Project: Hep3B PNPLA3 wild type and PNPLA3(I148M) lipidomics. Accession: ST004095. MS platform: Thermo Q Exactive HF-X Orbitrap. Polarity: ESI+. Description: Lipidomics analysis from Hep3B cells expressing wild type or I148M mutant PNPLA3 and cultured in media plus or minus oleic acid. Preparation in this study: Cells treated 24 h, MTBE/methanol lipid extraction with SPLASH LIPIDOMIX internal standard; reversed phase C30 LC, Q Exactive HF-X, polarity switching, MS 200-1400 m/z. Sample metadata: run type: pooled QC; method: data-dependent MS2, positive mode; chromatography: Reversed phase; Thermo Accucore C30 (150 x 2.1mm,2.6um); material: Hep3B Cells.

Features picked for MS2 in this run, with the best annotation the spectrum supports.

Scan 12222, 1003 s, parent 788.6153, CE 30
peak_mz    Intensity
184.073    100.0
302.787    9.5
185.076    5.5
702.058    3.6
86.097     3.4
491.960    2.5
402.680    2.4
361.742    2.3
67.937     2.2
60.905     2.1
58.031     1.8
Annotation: Level 3: PC 36:1 | C44H86NO8P | [M+H]+. Only the total of carbons and double bonds is known.
Peak formulas, by exact mass: 184.073 C5H15NO4P+

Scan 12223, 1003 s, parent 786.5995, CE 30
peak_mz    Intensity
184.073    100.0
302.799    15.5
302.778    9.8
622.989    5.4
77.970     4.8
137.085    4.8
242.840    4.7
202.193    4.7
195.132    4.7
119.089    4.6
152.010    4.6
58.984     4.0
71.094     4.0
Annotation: Fragments are those of a phosphatidylcholine. Mass fits PC 36:2, C44H84NO8P, as [M+H]+.
Peak formulas, by exact mass: 184.073 C5H15NO4P+

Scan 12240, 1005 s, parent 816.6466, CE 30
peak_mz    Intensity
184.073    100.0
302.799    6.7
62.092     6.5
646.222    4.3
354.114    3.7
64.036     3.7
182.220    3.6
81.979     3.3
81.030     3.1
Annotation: PC 38:1, C46H90NO8P, [M+H]+; phosphatidylcholine by its class-specific fragments.
Peak formulas, by exact mass: 184.073 C5H15NO4P+

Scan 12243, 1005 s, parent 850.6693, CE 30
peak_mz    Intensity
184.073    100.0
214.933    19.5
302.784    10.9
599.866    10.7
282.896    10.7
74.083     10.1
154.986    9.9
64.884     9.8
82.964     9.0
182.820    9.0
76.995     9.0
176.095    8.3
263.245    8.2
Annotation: [M+H]+ of PC O-42:5, C50H92NO7P (rule-based lipid annotation).
Peak formulas, by exact mass: 184.073 C5H15NO4P+

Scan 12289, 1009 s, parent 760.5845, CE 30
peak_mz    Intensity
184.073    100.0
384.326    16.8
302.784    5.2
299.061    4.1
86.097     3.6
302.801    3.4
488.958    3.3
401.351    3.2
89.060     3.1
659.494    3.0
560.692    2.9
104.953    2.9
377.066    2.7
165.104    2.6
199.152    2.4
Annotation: phosphatidylcholine; PC 34:1; C42H82NO8P; [M+H]+.
Peak formulas, by exact mass: 184.073 C5H15NO4P+

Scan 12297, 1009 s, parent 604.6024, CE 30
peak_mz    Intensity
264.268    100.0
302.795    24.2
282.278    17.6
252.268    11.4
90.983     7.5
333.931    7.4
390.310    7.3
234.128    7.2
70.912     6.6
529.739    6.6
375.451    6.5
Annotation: ceramide; Cer 18:1;O2/22:0; C40H79NO3; [M+H-H2O]+.
Peak formulas, by exact mass: 264.268 C18H34N+

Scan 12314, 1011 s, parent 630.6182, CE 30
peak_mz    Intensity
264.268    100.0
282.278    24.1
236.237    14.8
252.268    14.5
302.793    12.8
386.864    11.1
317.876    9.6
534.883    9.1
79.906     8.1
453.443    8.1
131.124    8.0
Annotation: Formula only (level 4): ion C42H80NO2+; adduct uncertain.

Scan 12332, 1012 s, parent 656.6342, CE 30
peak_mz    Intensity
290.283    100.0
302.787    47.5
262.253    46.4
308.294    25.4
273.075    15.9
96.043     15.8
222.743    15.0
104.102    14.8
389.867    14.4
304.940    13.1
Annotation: No confident match or formula.
